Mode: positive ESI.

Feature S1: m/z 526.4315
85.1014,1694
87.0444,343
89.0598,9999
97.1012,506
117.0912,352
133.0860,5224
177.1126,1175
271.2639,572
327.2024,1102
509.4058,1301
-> Ion C27H60NO8+, likely [M+NH4]+ of C27H56O8; structure open. Estimated probability 0.96. Observed at 666 s.
Chance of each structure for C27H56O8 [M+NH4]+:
CCCCCCCCCCCCCOCCOCCOCCOCCOCCOCCOCCO (19%)
CCCCCCCCCCCC(C)OCCOCCOCCOCCOCCOCCOCCO (in silico) (10%)
none of these (71%)
Peak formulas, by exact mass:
m/z 509.4058 C27H57O8+ loss of NH3
m/z 327.2024 C14H31O8+
m/z 271.2639 C17H35O2+
m/z 97.1012 C7H13+
m/z 85.1014 C6H13+

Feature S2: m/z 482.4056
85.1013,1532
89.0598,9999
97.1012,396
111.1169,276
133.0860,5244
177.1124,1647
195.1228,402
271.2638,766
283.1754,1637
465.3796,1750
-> Ion C25H56NO7+, likely [M+NH4]+ of C25H52O7; structure open. Estimated probability 0.99. Observed at 667 s.
Chance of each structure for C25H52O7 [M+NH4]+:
CCCCCCCCCCCCCOCCOCCOCCOCCOCCOCCO (30%)
CC(C)CCCCCCCCCCOCCOCCOCCOCCOCCOCCO (9%)
none of these (61%)
Peak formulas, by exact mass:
m/z 465.3796 C25H53O7+ loss of NH3
m/z 283.1754 C12H27O7+
m/z 195.1228 C8H19O5+
m/z 85.1013 C6H13+

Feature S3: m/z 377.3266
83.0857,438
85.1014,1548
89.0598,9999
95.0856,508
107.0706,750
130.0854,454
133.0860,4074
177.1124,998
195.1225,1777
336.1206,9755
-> Ion C21H45O5+, likely [M+H]+ of C21H44O5; structure open. Estimated probability 0.94. Observed at 668 s.
Chance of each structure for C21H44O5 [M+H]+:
2-[2-[2-(2-tridecoxyethoxy)ethoxy]ethoxy]ethanol, CCCCCCCCCCCCCOCCOCCOCCOCCO (46%)
2-[2-[2-[2-(11-methyldodecoxy)ethoxy]ethoxy]ethoxy]ethanol, CC(C)CCCCCCCCCCOCCOCCOCCOCCO (4%)
none of these (50%)
Peak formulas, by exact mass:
m/z 195.1225 C8H19O5+
m/z 107.0706 C4H11O3+
m/z 95.0856 C7H11+
m/z 85.1014 C6H13+
m/z 83.0857 C6H11+

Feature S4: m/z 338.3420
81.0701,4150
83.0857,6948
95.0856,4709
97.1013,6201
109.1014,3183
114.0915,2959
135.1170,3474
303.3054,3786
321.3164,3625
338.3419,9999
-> Ion formula C22H44NO+; adduct and structure open. Estimated probability 1.00. Observed at 671 s.
Peak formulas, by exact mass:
m/z 338.3419 precursor
m/z 321.3164 C22H41O+ loss of NH3
m/z 303.3054 C22H39+ loss of H2O + NH3
m/z 135.1170 C10H15+
m/z 114.0915 C6H12NO+
m/z 109.1014 C8H13+
m/z 97.1013 C7H13+
m/z 95.0856 C7H11+
m/z 83.0857 C6H11+
m/z 81.0701 C6H9+

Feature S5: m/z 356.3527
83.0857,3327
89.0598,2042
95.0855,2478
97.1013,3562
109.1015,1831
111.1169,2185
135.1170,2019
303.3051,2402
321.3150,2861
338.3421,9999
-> Ion formula C22H46NO2+; adduct and structure open. Likely class: Fatty Acyls. Estimated probability 1.00. Observed at 674 s.
Peak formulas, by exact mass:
m/z 338.3421 C22H44NO+ loss of H2O
m/z 321.3150 C22H41O+ loss of H2O + NH3
m/z 303.3051 C22H39+ loss of 2 H2O + NH3
m/z 135.1170 C10H15+
m/z 111.1169 C8H15+
m/z 109.1015 C8H13+
m/z 97.1013 C7H13+
m/z 95.0855 C7H11+
m/z 83.0857 C6H11+

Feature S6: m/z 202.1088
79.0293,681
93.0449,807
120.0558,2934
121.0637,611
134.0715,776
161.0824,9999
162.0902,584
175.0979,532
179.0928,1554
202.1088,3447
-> Ion formula C10H12N5+; adduct and structure open. Estimated probability 0.99. Observed at 676 s.
Peak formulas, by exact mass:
m/z 202.1088 precursor
m/z 175.0979 C9H11N4+ loss of HCN
m/z 161.0824 C8H9N4+ loss of C2H3N
m/z 134.0715 C7H8N3+ loss of C3H4N2
m/z 120.0558 C6H6N3+ loss of C4H6N2
m/z 93.0449 C5H5N2+
m/z 79.0293 C4H3N2+

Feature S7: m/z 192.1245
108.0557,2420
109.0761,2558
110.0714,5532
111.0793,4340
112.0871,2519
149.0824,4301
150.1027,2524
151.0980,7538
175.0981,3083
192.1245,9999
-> Ion formula C9H14N5+; adduct and structure open. Estimated probability 0.99. Observed at 677 s.
Peak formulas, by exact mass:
m/z 192.1245 precursor
m/z 175.0981 C9H11N4+ loss of NH3
m/z 151.0980 C7H11N4+ loss of C2H3N
m/z 150.1027 C8H12N3+ loss of CH2N2
m/z 149.0824 C7H9N4+ loss of C2H5N
m/z 112.0871 C5H10N3+ loss of C4H4N2
m/z 110.0714 C5H8N3+ loss of C4H6N2
m/z 109.0761 C6H9N2+ loss of C3H5N3
m/z 108.0557 C5H6N3+ loss of C4H8N2

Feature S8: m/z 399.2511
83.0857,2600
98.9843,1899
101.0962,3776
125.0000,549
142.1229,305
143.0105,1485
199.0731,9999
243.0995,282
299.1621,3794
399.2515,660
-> Neutral formula C18H39O7P ([M+H]+); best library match Tri(butoxyethyl)phosphate, SMILES C(C)CCOCCOP(=O)(OCCOCCCC)OCCOCCCC. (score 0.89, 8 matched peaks). Observed at 678 s.
Peak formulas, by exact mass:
m/z 399.2515 precursor
m/z 299.1621 C12H28O6P+ (piece *OP(=O)(OCCOCCCC)OCCOCCCC)
m/z 243.0995 C8H20O6P+
m/z 199.0731 C6H16O5P+
m/z 143.0105 C2H8O5P+
m/z 125.0000 C2H6O4P+
m/z 101.0962 C6H13O+ (piece *CCOCCCC)
m/z 98.9843 H4O4P+
m/z 83.0857 C6H11+

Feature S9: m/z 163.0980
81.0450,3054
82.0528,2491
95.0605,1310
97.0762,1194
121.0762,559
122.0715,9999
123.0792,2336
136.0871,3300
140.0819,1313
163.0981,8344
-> Ion formula C8H11N4+; adduct and structure open. Estimated probability 1.00. Observed at 678 s.
Peak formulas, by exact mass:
m/z 163.0981 precursor
m/z 136.0871 C7H10N3+ loss of HCN
m/z 123.0792 C6H9N3+•
m/z 122.0715 C6H8N3+ loss of C2H3N
m/z 121.0762 C7H9N2+ loss of CH2N2
m/z 97.0762 C5H9N2+ loss of C3H2N2
m/z 95.0605 C5H7N2+ loss of C3H4N2
m/z 81.0450 C4H5N2+ loss of C4H6N2

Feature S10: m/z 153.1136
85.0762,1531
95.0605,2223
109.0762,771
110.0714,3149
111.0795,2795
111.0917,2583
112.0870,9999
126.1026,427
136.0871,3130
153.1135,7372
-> Ion formula C7H13N4+; adduct and structure open. Estimated probability 1.00. Observed at 679 s.
Peak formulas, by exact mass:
m/z 153.1135 precursor
m/z 136.0871 C7H10N3+ loss of NH3
m/z 126.1026 C6H12N3+ loss of HCN
m/z 112.0870 C5H10N3+ loss of C2H3N
m/z 111.0917 C6H11N2+ loss of CH2N2
m/z 110.0714 C5H8N3+ loss of C2H5N
m/z 109.0762 C6H9N2+ loss of CH4N2
m/z 95.0605 C5H7N2+ loss of C2H6N2
m/z 85.0762 C4H9N2+ loss of C3H4N2

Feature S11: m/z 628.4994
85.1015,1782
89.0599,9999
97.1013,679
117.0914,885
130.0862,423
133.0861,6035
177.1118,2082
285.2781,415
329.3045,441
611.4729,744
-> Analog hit: Polidocanol | CCCCCCCCCCCCOCCOCCOCCOCCOCCOCCOCCOCCOCCO | [M+NH4]+ | delta +28.0313 | +C2H4. (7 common, 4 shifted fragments) Formula C32H66O10, [M+NH4]+. Reads as C2H4 more (chain two carbons longer, or two methyls). The link is tentative. Observed at 679 s.
Peak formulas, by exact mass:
m/z 611.4729 C32H67O10+ loss of NH3
m/z 329.3045 C20H41O3+
m/z 177.1118 C8H17O4+
m/z 133.0861 C6H13O3+
m/z 117.0914 C6H13O2+
m/z 97.1013 C7H13+
m/z 89.0599 C4H9O2+
m/z 85.1015 C6H13+

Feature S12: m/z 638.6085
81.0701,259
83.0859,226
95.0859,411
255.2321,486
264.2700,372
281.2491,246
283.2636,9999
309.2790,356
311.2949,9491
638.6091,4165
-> Ion formula C40H80NO4+; adduct and structure open. Estimated probability 0.95. Observed at 679 s.
Peak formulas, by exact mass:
m/z 638.6091 precursor
m/z 311.2949 C20H39O2+
m/z 283.2636 C18H35O2+
m/z 255.2321 C16H31O2+
m/z 95.0859 C7H11+

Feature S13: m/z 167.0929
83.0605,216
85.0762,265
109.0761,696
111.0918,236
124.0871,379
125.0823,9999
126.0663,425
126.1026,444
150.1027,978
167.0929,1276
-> Ion formula C7H11N4O+; adduct and structure open. Estimated probability 0.98. Observed at 680 s.
Peak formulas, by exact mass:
m/z 167.0929 precursor
m/z 126.0663 C5H8N3O+ loss of C2H3N
m/z 125.0823 C5H9N4+ loss of C2H2O
m/z 109.0761 C6H9N2+ loss of CH2N2O

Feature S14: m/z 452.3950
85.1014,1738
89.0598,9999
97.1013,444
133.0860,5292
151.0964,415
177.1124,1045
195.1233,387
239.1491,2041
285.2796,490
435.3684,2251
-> Ion C24H54NO6+, likely [M+NH4]+ of C24H50O6; structure open. Estimated probability 0.97. Observed at 681 s.
Chance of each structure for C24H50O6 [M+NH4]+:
CCCCCCCCCCCCCCOCCOCCOCCOCCOCCO (50%)
none of these (50%)
Peak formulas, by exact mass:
m/z 435.3684 C24H51O6+ loss of NH3
m/z 239.1491 C10H23O6+
m/z 151.0964 C6H15O4+
m/z 97.1013 C7H13+
m/z 85.1014 C6H13+

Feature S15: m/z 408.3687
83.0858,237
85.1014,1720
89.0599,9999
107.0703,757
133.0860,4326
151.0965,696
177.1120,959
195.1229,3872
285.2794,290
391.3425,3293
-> Ion C22H50NO5+, likely [M+NH4]+ of C22H46O5; structure open. Estimated probability 0.97. Observed at 682 s.
Chance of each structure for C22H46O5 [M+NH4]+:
2-[2-[2-(2-tetradecoxyethoxy)ethoxy]ethoxy]ethanol, CCCCCCCCCCCCCCOCCOCCOCCOCCO (56%)
none of these (44%)
Peak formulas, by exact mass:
m/z 391.3425 C22H47O5+ loss of NH3
m/z 195.1229 C8H19O5+
m/z 151.0965 C6H15O4+
m/z 107.0703 C4H11O3+
m/z 85.1014 C6H13+

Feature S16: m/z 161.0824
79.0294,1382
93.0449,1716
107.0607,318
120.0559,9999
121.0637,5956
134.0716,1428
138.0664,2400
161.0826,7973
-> Ion formula C8H9N4+; adduct and structure open. Estimated probability 1.00. Observed at 684 s.
Peak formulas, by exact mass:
m/z 161.0826 precursor
m/z 134.0716 C7H8N3+ loss of HCN
m/z 121.0637 C6H7N3+•
m/z 120.0559 C6H6N3+ loss of C2H3N
m/z 93.0449 C5H5N2+ loss of C3H4N2
m/z 79.0294 C4H3N2+ loss of C4H6N2

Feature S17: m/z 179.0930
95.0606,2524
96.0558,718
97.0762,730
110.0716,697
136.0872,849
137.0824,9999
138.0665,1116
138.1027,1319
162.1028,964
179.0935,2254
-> Ion formula C8H11N4O+; adduct and structure open. Estimated probability 0.96. Observed at 686 s.
Peak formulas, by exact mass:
m/z 179.0935 precursor
m/z 138.0665 C6H8N3O+ loss of C2H3N
m/z 137.0824 C6H9N4+ loss of C2H2O
m/z 136.0872 C7H10N3+ loss of HNCO
m/z 110.0716 C5H8N3+ loss of C3H3NO
m/z 97.0762 C5H9N2+ loss of C3H2N2O
m/z 96.0558 C4H6N3+ loss of C4H5NO
m/z 95.0606 C5H7N2+ loss of C3H4N2O

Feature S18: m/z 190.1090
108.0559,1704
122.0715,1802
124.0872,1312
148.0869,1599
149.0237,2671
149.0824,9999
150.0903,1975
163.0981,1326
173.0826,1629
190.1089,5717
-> Ion formula C9H12N5+; adduct and structure open. Estimated probability 0.99. Observed at 686 s.
Peak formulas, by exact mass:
m/z 190.1089 precursor
m/z 173.0826 C9H9N4+ loss of NH3
m/z 163.0981 C8H11N4+ loss of HCN
m/z 150.0903 C7H10N4+•
m/z 149.0824 C7H9N4+ loss of C2H3N
m/z 148.0869 C8H10N3+ loss of CH2N2
m/z 124.0872 C6H10N3+ loss of C3H2N2
m/z 122.0715 C6H8N3+ loss of C3H4N2
m/z 108.0559 C5H6N3+ loss of C4H6N2

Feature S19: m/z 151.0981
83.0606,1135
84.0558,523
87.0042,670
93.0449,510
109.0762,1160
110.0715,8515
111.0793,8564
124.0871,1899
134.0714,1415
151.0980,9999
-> Ion formula C7H11N4+; adduct and structure open. Estimated probability 0.99. Observed at 688 s.
Peak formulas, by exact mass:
m/z 151.0980 precursor
m/z 134.0714 C7H8N3+ loss of NH3
m/z 124.0871 C6H10N3+ loss of HCN
m/z 110.0715 C5H8N3+ loss of C2H3N
m/z 109.0762 C6H9N2+ loss of CH2N2
m/z 93.0449 C5H5N2+ loss of C2H6N2
m/z 84.0558 C3H6N3+ loss of C4H5N
m/z 83.0606 C4H7N2+ loss of C3H4N2

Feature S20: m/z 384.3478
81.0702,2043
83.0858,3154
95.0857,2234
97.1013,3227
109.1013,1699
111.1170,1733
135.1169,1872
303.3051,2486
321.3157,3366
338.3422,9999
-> Ion C23H46NO3+, likely [M+H]+ of C23H45NO3; structure open. Estimated probability 0.98. Observed at 692 s.
Chance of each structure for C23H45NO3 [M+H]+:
23-amino-23-oxotricosanoic acid, NC(=O)CCCCCCCCCCCCCCCCCCCCCC(=O)O (14%)
none of these (86%)
Peak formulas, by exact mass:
m/z 338.3422 C22H44NO+ loss of CH2O2
m/z 321.3157 C22H41O+ loss of CH5NO2
m/z 303.3051 C22H39+ loss of CH7NO3
m/z 135.1169 C10H15+
m/z 111.1170 C8H15+
m/z 109.1013 C8H13+
m/z 97.1013 C7H13+
m/z 95.0857 C7H11+
m/z 83.0858 C6H11+
m/z 81.0702 C6H9+

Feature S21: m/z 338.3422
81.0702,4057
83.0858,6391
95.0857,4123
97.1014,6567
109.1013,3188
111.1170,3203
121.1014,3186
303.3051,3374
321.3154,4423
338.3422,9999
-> Ion formula C22H44NO+; adduct and structure open. Likely class: Fatty Acyls. Estimated probability 1.00. Observed at 692 s.
Peak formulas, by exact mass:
m/z 338.3422 precursor
m/z 321.3154 C22H41O+ loss of NH3
m/z 303.3051 C22H39+ loss of H2O + NH3
m/z 121.1014 C9H13+
m/z 111.1170 C8H15+
m/z 109.1013 C8H13+
m/z 97.1014 C7H13+
m/z 95.0857 C7H11+
m/z 83.0858 C6H11+
m/z 81.0702 C6H9+

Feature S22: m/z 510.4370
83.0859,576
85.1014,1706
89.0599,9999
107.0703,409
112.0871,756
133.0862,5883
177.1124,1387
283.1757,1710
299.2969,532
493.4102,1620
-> Ion C27H60NO7+, likely [M+NH4]+ of C27H56O7; structure open. Estimated probability 0.98. Observed at 696 s.
Chance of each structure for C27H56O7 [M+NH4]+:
CCCCCCCCCCCCCCCOCCOCCOCCOCCOCCOCCO (50%)
none of these (50%)
Peak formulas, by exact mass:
m/z 493.4102 C27H57O7+ loss of NH3
m/z 283.1757 C12H27O7+
m/z 107.0703 C4H11O3+
m/z 85.1014 C6H13+
m/z 83.0859 C6H11+

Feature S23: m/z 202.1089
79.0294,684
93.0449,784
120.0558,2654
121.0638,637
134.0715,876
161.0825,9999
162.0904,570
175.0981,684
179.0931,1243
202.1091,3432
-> Ion formula C10H12N5+; adduct and structure open. Estimated probability 0.99. Observed at 701 s.
Peak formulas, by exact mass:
m/z 202.1091 precursor
m/z 175.0981 C9H11N4+ loss of HCN
m/z 161.0825 C8H9N4+ loss of C2H3N
m/z 134.0715 C7H8N3+ loss of C3H4N2
m/z 120.0558 C6H6N3+ loss of C4H6N2
m/z 93.0449 C5H5N2+
m/z 79.0294 C4H3N2+

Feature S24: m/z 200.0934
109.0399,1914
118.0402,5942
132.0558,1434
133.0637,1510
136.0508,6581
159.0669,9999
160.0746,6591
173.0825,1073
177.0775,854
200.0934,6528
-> Ion formula C10H10N5+; adduct and structure open. Estimated probability 0.93. Observed at 711 s.
Peak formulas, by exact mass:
m/z 200.0934 precursor
m/z 173.0825 C9H9N4+ loss of HCN
m/z 160.0746 C8H8N4+•
m/z 159.0669 C8H7N4+ loss of C2H3N
m/z 133.0637 C7H7N3+•
m/z 132.0558 C7H6N3+ loss of C3H4N2
m/z 118.0402 C6H4N3+ loss of C4H6N2

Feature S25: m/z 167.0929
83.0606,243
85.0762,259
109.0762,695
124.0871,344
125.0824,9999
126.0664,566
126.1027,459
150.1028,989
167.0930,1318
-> Ion formula C7H11N4O+; adduct and structure open. Estimated probability 0.98. Observed at 718 s.
Peak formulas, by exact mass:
m/z 167.0930 precursor
m/z 126.0664 C5H8N3O+ loss of C2H3N
m/z 125.0824 C5H9N4+ loss of C2H2O
m/z 109.0762 C6H9N2+ loss of CH2N2O

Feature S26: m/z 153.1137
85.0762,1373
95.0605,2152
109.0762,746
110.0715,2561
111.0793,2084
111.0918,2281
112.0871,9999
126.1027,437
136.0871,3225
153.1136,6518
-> Ion formula C7H13N4+; adduct and structure open. Estimated probability 1.00. Observed at 719 s.
Peak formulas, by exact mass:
m/z 153.1136 precursor
m/z 136.0871 C7H10N3+ loss of NH3
m/z 126.1027 C6H12N3+ loss of HCN
m/z 112.0871 C5H10N3+ loss of C2H3N
m/z 111.0918 C6H11N2+ loss of CH2N2
m/z 110.0715 C5H8N3+ loss of C2H5N
m/z 109.0762 C6H9N2+ loss of CH4N2
m/z 95.0605 C5H7N2+ loss of C2H6N2
m/z 85.0762 C4H9N2+ loss of C3H4N2

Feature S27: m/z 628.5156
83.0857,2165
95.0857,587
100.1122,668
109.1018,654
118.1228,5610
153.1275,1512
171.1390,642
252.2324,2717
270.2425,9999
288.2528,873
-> Ion formula C36H70NO7+; adduct and structure open. Estimated probability 1.00. Observed at 722 s.
Peak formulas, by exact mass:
m/z 270.2425 C16H32NO2+
m/z 252.2324 C16H30NO+
m/z 171.1390 C10H19O2+
m/z 153.1275 C10H17O+
m/z 118.1228 C6H16NO+
m/z 109.1018 C8H13+
m/z 100.1122 C6H14N+
m/z 95.0857 C7H11+
m/z 83.0857 C6H11+

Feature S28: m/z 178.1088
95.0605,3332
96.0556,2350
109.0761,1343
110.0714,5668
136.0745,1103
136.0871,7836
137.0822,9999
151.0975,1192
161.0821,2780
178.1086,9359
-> Ion formula C8H12N5+; adduct and structure open. Estimated probability 1.00. Observed at 723 s.
Peak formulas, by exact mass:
m/z 178.1086 precursor
m/z 161.0821 C8H9N4+ loss of NH3
m/z 151.0975 C7H11N4+ loss of HCN
m/z 137.0822 C6H9N4+ loss of C2H3N
m/z 136.0871 C7H10N3+ loss of CH2N2
m/z 136.0745 C6H8N4+•
m/z 110.0714 C5H8N3+ loss of C3H4N2
m/z 109.0761 C6H9N2+ loss of C2H3N3
m/z 96.0556 C4H6N3+ loss of C4H6N2
m/z 95.0605 C5H7N2+ loss of C3H5N3

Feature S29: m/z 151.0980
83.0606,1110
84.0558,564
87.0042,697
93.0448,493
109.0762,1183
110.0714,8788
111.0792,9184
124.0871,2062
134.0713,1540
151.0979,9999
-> Ion formula C7H11N4+; adduct and structure open. Estimated probability 0.99. Observed at 724 s.
Peak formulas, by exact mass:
m/z 151.0979 precursor
m/z 134.0713 C7H8N3+ loss of NH3
m/z 124.0871 C6H10N3+ loss of HCN
m/z 110.0714 C5H8N3+ loss of C2H3N
m/z 109.0762 C6H9N2+ loss of CH2N2
m/z 93.0448 C5H5N2+ loss of C2H6N2
m/z 84.0558 C3H6N3+ loss of C4H5N
m/z 83.0606 C4H7N2+ loss of C3H4N2

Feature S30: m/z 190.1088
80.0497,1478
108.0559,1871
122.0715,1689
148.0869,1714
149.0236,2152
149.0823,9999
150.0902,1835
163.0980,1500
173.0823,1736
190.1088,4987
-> Ion formula C9H12N5+; adduct and structure open. Estimated probability 0.99. Observed at 729 s.
Peak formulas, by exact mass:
m/z 190.1088 precursor
m/z 173.0823 C9H9N4+ loss of NH3
m/z 163.0980 C8H11N4+ loss of HCN
m/z 150.0902 C7H10N4+•
m/z 149.0823 C7H9N4+ loss of C2H3N
m/z 148.0869 C8H10N3+ loss of CH2N2
m/z 122.0715 C6H8N3+ loss of C3H4N2
m/z 108.0559 C5H6N3+ loss of C4H6N2
m/z 80.0497 C5H6N+

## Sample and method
MS platform: Q Exactive
Run type: pooled QC
Data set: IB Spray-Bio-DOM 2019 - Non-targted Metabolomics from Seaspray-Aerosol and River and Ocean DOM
